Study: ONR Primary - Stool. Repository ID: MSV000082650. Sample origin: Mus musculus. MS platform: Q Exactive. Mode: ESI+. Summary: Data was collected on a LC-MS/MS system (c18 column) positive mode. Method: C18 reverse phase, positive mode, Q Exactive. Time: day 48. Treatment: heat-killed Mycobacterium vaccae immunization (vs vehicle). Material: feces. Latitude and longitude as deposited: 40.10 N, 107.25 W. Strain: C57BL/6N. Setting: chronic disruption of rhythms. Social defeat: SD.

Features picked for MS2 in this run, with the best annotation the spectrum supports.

{"title": "F1", "precursor": 296.2578, "precursor_charge": "1+", "rt_sec": 402, "peaks": [[278.248,100,"C18H32NO+ (H2O lost)"],[110.060,15,"C6H8NO+"],[250.252,12,"C17H32N+ (CH2O2 lost)"],[296.259,3,"C18H34NO2+ precursor"],[279.251,3]]}
Interpretation: C18H34NO2+; most likely C18H33NO2 as [M+H]+. No structure assigned. Estimated probability 0.84.

{"title": "F2", "precursor": 512.3788, "precursor_charge": "1+", "rt_sec": 403, "peaks": [[103.039,100,"C4H7O3+"],[89.060,49,"C4H9O2+"],[57.070,31,"C4H9+"],[71.086,29,"C5H11+"],[85.101,23,"C6H13+"],[103.075,21,"C5H11O2+"],[59.050,18,"C3H7O+"],[133.086,9,"C6H13O3+"],[87.044,7,"C4H7O2+"],[147.065,7,"C6H11O4+"],[131.070,4,"C6H11O3+"],[354.031,4]]}
Interpretation: C25H54NO9+; most likely C25H50O9 as [M+NH4]+. No structure assigned. Class: Carboxylic acids and derivatives. Estimated probability 0.98.
Ranked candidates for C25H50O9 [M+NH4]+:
CCCCCCCCCCCOCCOCCOCCOCCOCCOCCOCC(=O)O: 46%
CCCCCCCCCCOCCOCCOCCOCCOCCOCCOCC(=O)OC: 3%
other: 51%

{"title": "F3", "precursor": 379.2838, "precursor_charge": "1+", "rt_sec": 413, "peaks": [[123.044,100,"C7H7O2+"],[361.274,41,"C23H37O3+ (H2O lost)"],[95.086,6,"C7H11+"],[129.908,4],[109.102,4],[67.055,3],[69.070,3]]}
Interpretation: Composition C23H39O4+; not identified further. Estimated probability 1.00.

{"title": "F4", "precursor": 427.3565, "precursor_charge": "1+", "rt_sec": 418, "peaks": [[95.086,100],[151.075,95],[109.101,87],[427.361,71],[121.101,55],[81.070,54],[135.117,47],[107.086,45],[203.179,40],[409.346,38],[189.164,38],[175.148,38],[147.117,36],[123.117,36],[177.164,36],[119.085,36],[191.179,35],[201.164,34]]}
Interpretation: Unknown.

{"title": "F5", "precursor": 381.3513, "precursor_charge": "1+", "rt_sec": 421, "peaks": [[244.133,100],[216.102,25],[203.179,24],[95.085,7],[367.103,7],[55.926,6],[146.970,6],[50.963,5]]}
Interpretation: Unknown.

{"title": "F6", "precursor": 293.2105, "precursor_charge": "1+", "rt_sec": 422, "peaks": [[293.211,100,"C18H29O3+ precursor"],[81.070,12,"C6H9+"],[95.085,11,"C7H11+"],[67.055,8,"C5H7+"],[109.101,6,"C8H13+"],[123.117,3,"C9H15+"],[135.117,3,"C10H15+"],[151.111,2],[121.101,2,"C9H13+"],[177.127,2,"C12H17O+"],[173.132,1,"C13H17+"],[107.086,1,"C8H11+"],[93.070,1,"C7H9+"],[71.086,1,"C5H11+"],[147.117,1,"C11H15+"],[79.054,1,"C6H7+"],[55.055,1,"C4H7+"],[83.086,1,"C6H11+"]]}
Interpretation: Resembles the [M+H-H2O]+ spectrum of FA 17:2;O (m/z 265.2162); the precursor differs by +CO. That gives C18H29O3+. The scaffold is a hypothesis.

{"title": "F7", "precursor": 185.1534, "precursor_charge": "1+", "rt_sec": 455, "peaks": [[69.070,100,"C5H9+"],[135.117,70,"C10H15+ (CH6O2 lost)"],[97.101,60,"C7H13+ (C4H8O2 lost)"],[153.128,56,"C10H17O+ (CH4O lost)"],[55.055,52,"C4H7+"],[107.086,49,"C8H11+ (C3H10O2 lost)"],[83.086,39,"C6H11+"],[97.065,37,"C6H9O+ (C5H12O lost)"],[125.096,28,"C8H13O+ (C3H8O lost)"],[93.070,26,"C7H9+ (C4H12O2 lost)"],[81.070,25,"C6H9+"],[120.965,15],[79.054,15,"C6H7+"],[95.085,11,"C7H11+ (C4H10O2 lost)"],[111.080,11,"C7H11O+ (C4H10O lost)"],[83.049,9,"C5H7O+"],[57.034,6,"C3H5O+"],[57.070,6,"C4H9+"]]}
Interpretation: C11H21O2+; most likely C11H20O2 as [M+H]+. No structure assigned. Estimated probability 0.86.

{"title": "F8", "precursor": 315.2676, "precursor_charge": "1+", "rt_sec": 476, "peaks": [[315.268,100,"C22H35O+ precursor"],[297.257,72,"C22H33+ (H2O lost)"],[203.180,36,"C15H23+"],[187.147,32,"C14H19+"],[243.211,31,"C18H27+ (C4H8O lost)"],[109.101,23,"C8H13+"],[95.086,14,"C7H11+"],[107.086,11,"C8H11+"],[149.133,11,"C11H17+"],[298.263,8],[173.132,8,"C13H17+"],[147.116,7,"C11H15+"],[86.876,7],[213.149,7],[121.101,6,"C9H13+"],[197.882,6],[67.055,6,"C5H7+"],[68.985,6]]}
Interpretation: Composition C22H35O+; not identified further. Estimated probability 0.99.
